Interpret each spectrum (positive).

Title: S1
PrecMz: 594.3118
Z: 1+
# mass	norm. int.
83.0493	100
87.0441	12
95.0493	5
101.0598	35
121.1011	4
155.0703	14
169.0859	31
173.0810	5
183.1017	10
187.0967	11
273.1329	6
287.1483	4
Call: Ion C27H48NO13+, likely [M+NH4]+ of C27H44O13; structure open. Confidence 0.97. RT 571 s.
Fragment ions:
- 83.0493: C5H7O+
- 87.0441: C4H7O2+
- 95.0493: C6H7O+
- 101.0598: C5H9O2+
- 155.0703: C8H11O3+
- 169.0859: C9H13O3+
- 173.0810: C8H13O4+
- 183.1017: C10H15O3+
- 187.0967: C9H15O4+
- 273.1329: C13H21O6+
- 287.1483: C14H23O6+

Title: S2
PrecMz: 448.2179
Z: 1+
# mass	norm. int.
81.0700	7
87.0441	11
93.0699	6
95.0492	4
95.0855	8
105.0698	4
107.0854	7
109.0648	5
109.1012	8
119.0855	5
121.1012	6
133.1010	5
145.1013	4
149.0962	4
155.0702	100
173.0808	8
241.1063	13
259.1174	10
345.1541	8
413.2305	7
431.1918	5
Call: Ion C20H34NO10+, likely [M+NH4]+ of C20H30O10; structure open. Confidence 0.95. RT 580 s.
Fragment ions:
- 81.0700: C6H9+
- 87.0441: C4H7O2+
- 93.0699: C7H9+
- 95.0492: C6H7O+
- 95.0855: C7H11+
- 105.0698: C8H9+
- 107.0854: C8H11+
- 109.0648: C7H9O+
- 109.1012: C8H13+
- 119.0855: C9H11+
- 145.1013: C11H13+
- 149.0962: C10H13O+
- 155.0702: C8H11O3+
- 173.0808: C8H13O4+
- 241.1063: C12H17O5+
- 259.1174: C12H19O6+
- 345.1541: C16H25O8+
- 431.1918: C20H31O10+
Candidates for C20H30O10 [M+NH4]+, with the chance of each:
- CC1CC(=O)OC(C)CC(=O)OC(C)CC(=O)OC(C)CC(=O)OC(C)CC(=O)O1: 47%
- something else: 53%

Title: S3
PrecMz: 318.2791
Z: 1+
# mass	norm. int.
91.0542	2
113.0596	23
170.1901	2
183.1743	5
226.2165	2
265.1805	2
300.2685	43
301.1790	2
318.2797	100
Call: Composition C21H36NO+; not identified further. Confidence 1.00. RT 562 s.
Fragment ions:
- 91.0542: C7H7+
- 170.1901: C11H24N+
- 183.1743: C12H23O+
- 226.2165: C14H28NO+
- 300.2685: C21H34N+
- 318.2797: C21H36NO+ precursor

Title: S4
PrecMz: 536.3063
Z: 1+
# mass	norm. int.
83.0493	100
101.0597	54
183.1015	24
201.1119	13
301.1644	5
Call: Ion C25H46NO11+, likely [M+NH4]+ of C25H42O11; structure open. Confidence 0.94. RT 585 s.
Fragment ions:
- 83.0493: C5H7O+
- 101.0597: C5H9O2+
- 183.1015: C10H15O3+
- 201.1119: C10H17O4+
- 301.1644: C15H25O6+

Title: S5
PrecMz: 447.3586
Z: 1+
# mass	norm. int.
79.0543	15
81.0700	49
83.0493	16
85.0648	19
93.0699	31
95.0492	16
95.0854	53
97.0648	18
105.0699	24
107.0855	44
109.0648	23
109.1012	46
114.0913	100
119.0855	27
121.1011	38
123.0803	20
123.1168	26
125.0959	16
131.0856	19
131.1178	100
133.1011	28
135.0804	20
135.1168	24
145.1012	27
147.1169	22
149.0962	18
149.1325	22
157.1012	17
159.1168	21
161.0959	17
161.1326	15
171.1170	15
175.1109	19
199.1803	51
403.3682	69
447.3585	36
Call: Ion C27H47N2O3+, likely [M+H]+ of C27H46N2O3; structure open. Confidence 0.74. RT 572 s.
Fragment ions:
- 79.0543: C6H7+
- 81.0700: C6H9+
- 83.0493: C5H7O+
- 85.0648: C5H9O+
- 93.0699: C7H9+
- 95.0492: C6H7O+
- 95.0854: C7H11+
- 97.0648: C6H9O+
- 105.0699: C8H9+
- 107.0855: C8H11+
- 109.0648: C7H9O+
- 109.1012: C8H13+
- 114.0913: C6H12NO+
- 119.0855: C9H11+
- 123.1168: C9H15+
- 125.0959: C8H13O+
- 131.0856: C10H11+
- 131.1178: C6H15N2O+
- 135.0804: C9H11O+
- 135.1168: C10H15+
- 145.1012: C11H13+
- 147.1169: C11H15+
- 149.0962: C10H13O+
- 149.1325: C11H17+
- 157.1012: C12H13+
- 159.1168: C12H15+
- 161.0959: C11H13O+
- 161.1326: C12H17+
- 171.1170: C13H15+
- 175.1109: C12H15O+
- 199.1803: C11H23N2O+
- 403.3682: C26H47N2O+
- 447.3585: C27H47N2O3+ precursor

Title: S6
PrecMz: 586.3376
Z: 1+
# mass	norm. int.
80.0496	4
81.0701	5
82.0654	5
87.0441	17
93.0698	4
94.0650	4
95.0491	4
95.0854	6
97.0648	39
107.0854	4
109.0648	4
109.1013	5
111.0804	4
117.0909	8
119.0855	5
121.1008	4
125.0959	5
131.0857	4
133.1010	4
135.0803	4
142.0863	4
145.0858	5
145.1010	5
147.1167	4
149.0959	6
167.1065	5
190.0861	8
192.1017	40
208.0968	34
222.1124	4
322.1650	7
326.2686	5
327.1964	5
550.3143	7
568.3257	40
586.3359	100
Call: Tentative composition C33H48NO8+. Confidence 0.88. RT 579 s.
Fragment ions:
- 80.0496: C5H6N+
- 81.0701: C6H9+
- 82.0654: C5H8N+
- 87.0441: C4H7O2+
- 93.0698: C7H9+
- 94.0650: C6H8N+
- 95.0491: C6H7O+
- 95.0854: C7H11+
- 97.0648: C6H9O+
- 107.0854: C8H11+
- 109.0648: C7H9O+
- 109.1013: C8H13+
- 111.0804: C7H11O+
- 117.0909: C6H13O2+
- 119.0855: C9H11+
- 125.0959: C8H13O+
- 131.0857: C10H11+
- 135.0803: C9H11O+
- 142.0863: C7H12NO2+
- 145.0858: C7H13O3+
- 145.1010: C11H13+
- 147.1167: C11H15+
- 149.0959: C10H13O+
- 167.1065: C10H15O2+
- 190.0861: C11H12NO2+
- 192.1017: C11H14NO2+
- 208.0968: C11H14NO3+
- 222.1124: C12H16NO3+
- 322.1650: C17H24NO5+
- 326.2686: C19H36NO3+
- 327.1964: C21H27O3+
- 550.3143: C33H44NO6+
- 568.3257: C33H46NO7+
- 586.3359: C33H48NO8+ precursor

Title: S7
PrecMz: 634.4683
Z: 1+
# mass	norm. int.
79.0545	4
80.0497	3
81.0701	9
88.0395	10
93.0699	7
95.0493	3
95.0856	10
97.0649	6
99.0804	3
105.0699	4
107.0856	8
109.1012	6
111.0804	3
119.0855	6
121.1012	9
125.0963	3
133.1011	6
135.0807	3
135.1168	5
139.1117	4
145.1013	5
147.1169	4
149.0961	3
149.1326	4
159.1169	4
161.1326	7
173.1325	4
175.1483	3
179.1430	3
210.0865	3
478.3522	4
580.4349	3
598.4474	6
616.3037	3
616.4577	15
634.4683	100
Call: Composition C37H64NO7+; not identified further. Confidence 0.98. RT 594 s.
Fragment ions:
- 79.0545: C6H7+
- 80.0497: C5H6N+
- 81.0701: C6H9+
- 88.0395: C3H6NO2+
- 93.0699: C7H9+
- 95.0493: C6H7O+
- 95.0856: C7H11+
- 97.0649: C6H9O+
- 99.0804: C6H11O+
- 105.0699: C8H9+
- 107.0856: C8H11+
- 109.1012: C8H13+
- 111.0804: C7H11O+
- 119.0855: C9H11+
- 125.0963: C8H13O+
- 135.0807: C9H11O+
- 135.1168: C10H15+
- 139.1117: C9H15O+
- 145.1013: C11H13+
- 147.1169: C11H15+
- 149.0961: C10H13O+
- 149.1326: C11H17+
- 159.1169: C12H15+
- 161.1326: C12H17+
- 173.1325: C13H17+
- 175.1483: C13H19+
- 179.1430: C12H19O+
- 478.3522: C28H48NO5+
- 580.4349: C37H58NO4+
- 598.4474: C37H60NO5+
- 616.4577: C37H62NO6+
- 634.4683: C37H64NO7+ precursor

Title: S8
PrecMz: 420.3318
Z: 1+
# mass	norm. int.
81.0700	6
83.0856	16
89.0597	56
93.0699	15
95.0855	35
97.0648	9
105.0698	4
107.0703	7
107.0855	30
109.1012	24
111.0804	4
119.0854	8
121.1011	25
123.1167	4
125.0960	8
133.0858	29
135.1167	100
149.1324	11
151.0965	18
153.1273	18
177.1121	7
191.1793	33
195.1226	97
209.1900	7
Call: Ion C22H46NO6+, likely [M+NH4]+ of C22H42O6; structure open. Confidence 0.91. RT 584 s.
Fragment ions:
- 81.0700: C6H9+
- 83.0856: C6H11+
- 93.0699: C7H9+
- 95.0855: C7H11+
- 97.0648: C6H9O+
- 105.0698: C8H9+
- 107.0703: C4H11O3+
- 107.0855: C8H11+
- 109.1012: C8H13+
- 111.0804: C7H11O+
- 119.0854: C9H11+
- 123.1167: C9H15+
- 125.0960: C8H13O+
- 135.1167: C10H15+
- 149.1324: C11H17+
- 151.0965: C6H15O4+
- 153.1273: C10H17O+
- 191.1793: C14H23+
- 195.1226: C8H19O5+
- 209.1900: C14H25O+

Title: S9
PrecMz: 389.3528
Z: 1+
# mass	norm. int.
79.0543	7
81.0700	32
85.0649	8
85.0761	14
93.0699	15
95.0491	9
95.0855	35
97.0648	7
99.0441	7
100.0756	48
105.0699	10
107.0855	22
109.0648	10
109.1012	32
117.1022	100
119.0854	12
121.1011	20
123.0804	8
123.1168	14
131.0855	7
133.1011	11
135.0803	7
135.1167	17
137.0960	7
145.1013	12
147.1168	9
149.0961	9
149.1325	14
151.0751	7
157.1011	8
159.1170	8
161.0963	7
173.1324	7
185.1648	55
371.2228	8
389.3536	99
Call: Composition C25H45N2O+; not identified further. Confidence 0.91. RT 576 s.
Fragment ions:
- 79.0543: C6H7+
- 81.0700: C6H9+
- 85.0649: C5H9O+
- 85.0761: C4H9N2+
- 93.0699: C7H9+
- 95.0491: C6H7O+
- 95.0855: C7H11+
- 97.0648: C6H9O+
- 100.0756: C5H10NO+
- 105.0699: C8H9+
- 107.0855: C8H11+
- 109.0648: C7H9O+
- 109.1012: C8H13+
- 117.1022: C5H13N2O+
- 119.0854: C9H11+
- 123.1168: C9H15+
- 131.0855: C10H11+
- 135.0803: C9H11O+
- 135.1167: C10H15+
- 137.0960: C9H13O+
- 145.1013: C11H13+
- 147.1168: C11H15+
- 149.0961: C10H13O+
- 149.1325: C11H17+
- 157.1011: C12H13+
- 159.1170: C12H15+
- 161.0963: C11H13O+
- 173.1324: C13H17+
- 185.1648: C10H21N2O+
- 389.3536: C25H45N2O+ precursor

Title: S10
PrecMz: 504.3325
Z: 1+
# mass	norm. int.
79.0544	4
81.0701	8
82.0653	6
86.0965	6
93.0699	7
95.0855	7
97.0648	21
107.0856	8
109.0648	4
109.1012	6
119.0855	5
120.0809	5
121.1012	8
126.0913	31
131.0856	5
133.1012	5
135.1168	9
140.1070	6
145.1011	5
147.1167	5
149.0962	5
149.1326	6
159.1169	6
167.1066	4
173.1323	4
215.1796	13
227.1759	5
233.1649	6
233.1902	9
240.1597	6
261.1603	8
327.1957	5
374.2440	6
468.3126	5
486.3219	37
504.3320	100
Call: Composition C29H46NO6+; not identified further. Confidence 0.98. RT 571 s.
Fragment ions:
- 79.0544: C6H7+
- 81.0701: C6H9+
- 82.0653: C5H8N+
- 86.0965: C5H12N+
- 93.0699: C7H9+
- 95.0855: C7H11+
- 97.0648: C6H9O+
- 107.0856: C8H11+
- 109.0648: C7H9O+
- 109.1012: C8H13+
- 119.0855: C9H11+
- 120.0809: C8H10N+
- 126.0913: C7H12NO+
- 131.0856: C10H11+
- 135.1168: C10H15+
- 140.1070: C8H14NO+
- 145.1011: C11H13+
- 147.1167: C11H15+
- 149.0962: C10H13O+
- 149.1326: C11H17+
- 159.1169: C12H15+
- 167.1066: C10H15O2+
- 173.1323: C13H17+
- 215.1796: C16H23+
- 233.1902: C16H25O+
- 240.1597: C13H22NO3+
- 327.1957: C21H27O3+
- 374.2440: C23H34O4+•
- 486.3219: C29H44NO5+
- 504.3320: C29H46NO6+ precursor

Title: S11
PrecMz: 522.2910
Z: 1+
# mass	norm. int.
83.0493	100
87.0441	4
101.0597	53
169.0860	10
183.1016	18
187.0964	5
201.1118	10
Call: Ion C24H44NO11+, likely [M+NH4]+ of C24H40O11; structure open. Likely class: Carboxylic acids and derivatives. Confidence 0.99. RT 567 s.
Fragment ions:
- 83.0493: C5H7O+
- 87.0441: C4H7O2+
- 101.0597: C5H9O2+
- 169.0860: C9H13O3+
- 183.1016: C10H15O3+
- 187.0964: C9H15O4+
- 201.1118: C10H17O4+

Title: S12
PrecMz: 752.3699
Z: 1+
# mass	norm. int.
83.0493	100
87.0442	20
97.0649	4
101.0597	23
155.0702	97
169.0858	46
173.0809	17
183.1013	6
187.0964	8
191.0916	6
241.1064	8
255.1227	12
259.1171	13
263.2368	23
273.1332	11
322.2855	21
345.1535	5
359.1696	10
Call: Ion C34H58NO17+, likely [M+NH4]+ of C34H54O17; structure open. Confidence 0.92. RT 588 s.
Fragment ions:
- 83.0493: C5H7O+
- 87.0442: C4H7O2+
- 97.0649: C6H9O+
- 101.0597: C5H9O2+
- 155.0702: C8H11O3+
- 169.0858: C9H13O3+
- 173.0809: C8H13O4+
- 183.1013: C10H15O3+
- 187.0964: C9H15O4+
- 191.0916: C8H15O5+
- 241.1064: C12H17O5+
- 255.1227: C13H19O5+
- 259.1171: C12H19O6+
- 263.2368: C18H31O+
- 273.1332: C13H21O6+
- 345.1535: C16H25O8+
- 359.1696: C17H27O8+
Candidates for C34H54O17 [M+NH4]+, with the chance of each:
- CCOC(=O)CC(C)OC(=O)CC(C)OC(=O)CC(C)OC(=O)CC(C)OC(=O)CC(C)OC(=O)CC(C)OC(=O)CC(C)OC(=O)CC(C)O (in silico): 10%
- something else: 90%

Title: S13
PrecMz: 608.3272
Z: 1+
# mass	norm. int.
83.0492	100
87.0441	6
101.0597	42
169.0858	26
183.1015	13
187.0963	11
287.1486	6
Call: Ion C28H50NO13+, likely [M+NH4]+ of C28H46O13; structure open. Confidence 0.98. RT 585 s.
Fragment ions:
- 83.0492: C5H7O+
- 87.0441: C4H7O2+
- 101.0597: C5H9O2+
- 169.0858: C9H13O3+
- 183.1015: C10H15O3+
- 187.0963: C9H15O4+
- 287.1486: C14H23O6+

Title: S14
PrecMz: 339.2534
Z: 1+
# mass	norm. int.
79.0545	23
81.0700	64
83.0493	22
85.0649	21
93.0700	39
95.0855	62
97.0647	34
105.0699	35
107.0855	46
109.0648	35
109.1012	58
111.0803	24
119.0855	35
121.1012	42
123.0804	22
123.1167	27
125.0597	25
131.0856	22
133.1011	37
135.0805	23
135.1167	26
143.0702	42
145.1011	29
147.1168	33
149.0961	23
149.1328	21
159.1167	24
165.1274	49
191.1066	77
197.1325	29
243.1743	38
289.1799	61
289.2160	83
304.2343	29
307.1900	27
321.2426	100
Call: Composition C20H35O4+; not identified further. Confidence 1.00. RT 605 s.
Fragment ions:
- 79.0545: C6H7+
- 81.0700: C6H9+
- 83.0493: C5H7O+
- 85.0649: C5H9O+
- 93.0700: C7H9+
- 95.0855: C7H11+
- 97.0647: C6H9O+
- 105.0699: C8H9+
- 107.0855: C8H11+
- 109.0648: C7H9O+
- 109.1012: C8H13+
- 111.0803: C7H11O+
- 119.0855: C9H11+
- 123.1167: C9H15+
- 125.0597: C7H9O2+
- 131.0856: C10H11+
- 135.0805: C9H11O+
- 135.1167: C10H15+
- 143.0702: C7H11O3+
- 145.1011: C11H13+
- 147.1168: C11H15+
- 149.0961: C10H13O+
- 149.1328: C11H17+
- 159.1167: C12H15+
- 165.1274: C11H17O+
- 243.1743: C17H23O+
- 289.2160: C19H29O2+
- 321.2426: C20H33O3+

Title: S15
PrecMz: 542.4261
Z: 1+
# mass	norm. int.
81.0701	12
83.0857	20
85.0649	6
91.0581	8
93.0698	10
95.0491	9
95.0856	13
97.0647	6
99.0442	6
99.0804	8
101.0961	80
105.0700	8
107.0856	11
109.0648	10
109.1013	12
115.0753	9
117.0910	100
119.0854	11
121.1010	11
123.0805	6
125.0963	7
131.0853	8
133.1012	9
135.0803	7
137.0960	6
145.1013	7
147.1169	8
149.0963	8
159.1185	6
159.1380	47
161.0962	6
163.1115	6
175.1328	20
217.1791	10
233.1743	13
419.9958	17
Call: Ion C27H60NO9+, likely [M+NH4]+ of C27H56O9; structure open. Confidence 0.93. RT 608 s.
Fragment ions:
- 81.0701: C6H9+
- 83.0857: C6H11+
- 85.0649: C5H9O+
- 93.0698: C7H9+
- 95.0491: C6H7O+
- 95.0856: C7H11+
- 97.0647: C6H9O+
- 99.0442: C5H7O2+
- 99.0804: C6H11O+
- 101.0961: C6H13O+
- 105.0700: C8H9+
- 107.0856: C8H11+
- 109.0648: C7H9O+
- 109.1013: C8H13+
- 115.0753: C6H11O2+
- 117.0910: C6H13O2+
- 119.0854: C9H11+
- 125.0963: C8H13O+
- 131.0853: C10H11+
- 135.0803: C9H11O+
- 137.0960: C9H13O+
- 145.1013: C11H13+
- 147.1169: C11H15+
- 149.0963: C10H13O+
- 159.1380: C9H19O2+
- 161.0962: C11H13O+
- 163.1115: C11H15O+
- 175.1328: C9H19O3+
- 217.1791: C12H25O3+
- 233.1743: C12H25O4+
Candidates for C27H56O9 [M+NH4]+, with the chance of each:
- CCCOC(C)COC(C)COC(C)COC(C)COC(C)COC(C)COC(C)COC(C)CO: 17%
- CC(O)COC(C)COC(C)COC(C)COC(C)COC(C)COC(C)COC(C)COC(C)C (in silico): 10%
- something else: 73%

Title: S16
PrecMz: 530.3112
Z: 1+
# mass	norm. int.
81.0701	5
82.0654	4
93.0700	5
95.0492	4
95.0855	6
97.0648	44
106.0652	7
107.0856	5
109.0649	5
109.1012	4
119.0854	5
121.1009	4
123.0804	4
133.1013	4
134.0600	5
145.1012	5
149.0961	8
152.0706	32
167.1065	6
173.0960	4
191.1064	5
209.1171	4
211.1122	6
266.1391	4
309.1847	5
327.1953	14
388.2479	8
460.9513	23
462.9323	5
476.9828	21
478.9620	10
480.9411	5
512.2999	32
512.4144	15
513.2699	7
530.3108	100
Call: Composition C30H44NO7+; not identified further. This ion alone may not settle the call. Confidence 0.90. RT 563 s.
Fragment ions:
- 81.0701: C6H9+
- 82.0654: C5H8N+
- 93.0700: C7H9+
- 95.0492: C6H7O+
- 95.0855: C7H11+
- 97.0648: C6H9O+
- 106.0652: C7H8N+
- 107.0856: C8H11+
- 109.0649: C7H9O+
- 109.1012: C8H13+
- 119.0854: C9H11+
- 134.0600: C8H8NO+
- 145.1012: C11H13+
- 149.0961: C10H13O+
- 152.0706: C8H10NO2+
- 167.1065: C10H15O2+
- 173.0960: C12H13O+
- 191.1064: C12H15O2+
- 209.1171: C12H17O3+
- 211.1122: C15H15O+
- 266.1391: C14H20NO4+
- 309.1847: C21H25O2+
- 327.1953: C21H27O3+
- 388.2479: C23H34NO4+
- 512.2999: C30H42NO6+
- 530.3108: C30H44NO7+ precursor

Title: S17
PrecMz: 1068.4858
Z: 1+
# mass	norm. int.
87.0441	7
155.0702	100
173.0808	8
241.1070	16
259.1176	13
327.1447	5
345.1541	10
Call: Ion C48H78NO25+, likely [M+NH4]+ of C48H74O25; structure open. Likely class: Carboxylic acids and derivatives. Confidence 0.90. RT 606 s.
Fragment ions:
- 87.0441: C4H7O2+
- 155.0702: C8H11O3+
- 173.0808: C8H13O4+
- 241.1070: C12H17O5+
- 259.1176: C12H19O6+
- 327.1447: C16H23O7+
- 345.1541: C16H25O8+
Candidates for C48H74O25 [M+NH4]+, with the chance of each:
- CC(O)CC(=O)OC(C)CC(=O)OC(C)CC(=O)OC(C)CC(=O)OC(C)CC(=O)OC(C)CC(=O)OC(C)CC(=O)OC(C)CC(=O)OC(C)CC(=O)OC(C)CC(=O)OC(C)CC(=O)OC(C)CC(=O)O (in silico): 21%
- something else: 79%

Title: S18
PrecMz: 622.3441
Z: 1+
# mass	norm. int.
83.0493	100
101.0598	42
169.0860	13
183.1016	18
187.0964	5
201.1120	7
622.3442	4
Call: Ion C29H52NO13+, likely [M+NH4]+ of C29H48O13; structure open. Likely class: Carboxylic acids and derivatives. Confidence 0.98. RT 596 s.
Fragment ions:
- 83.0493: C5H7O+
- 101.0598: C5H9O2+
- 169.0860: C9H13O3+
- 183.1016: C10H15O3+
- 187.0964: C9H15O4+
- 201.1120: C10H17O4+
- 622.3442: C29H52NO13+ precursor

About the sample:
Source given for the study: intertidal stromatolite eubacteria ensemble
Mass spectrometer: Q Exactive
Study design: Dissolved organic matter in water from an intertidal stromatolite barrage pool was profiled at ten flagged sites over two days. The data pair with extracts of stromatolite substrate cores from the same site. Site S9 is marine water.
Sample: site: S7; material: pool water (dissolved organic matter); method: C18 reverse phase, positive ESI, Q Exactive; setting: stromatolite barrage pool
Project: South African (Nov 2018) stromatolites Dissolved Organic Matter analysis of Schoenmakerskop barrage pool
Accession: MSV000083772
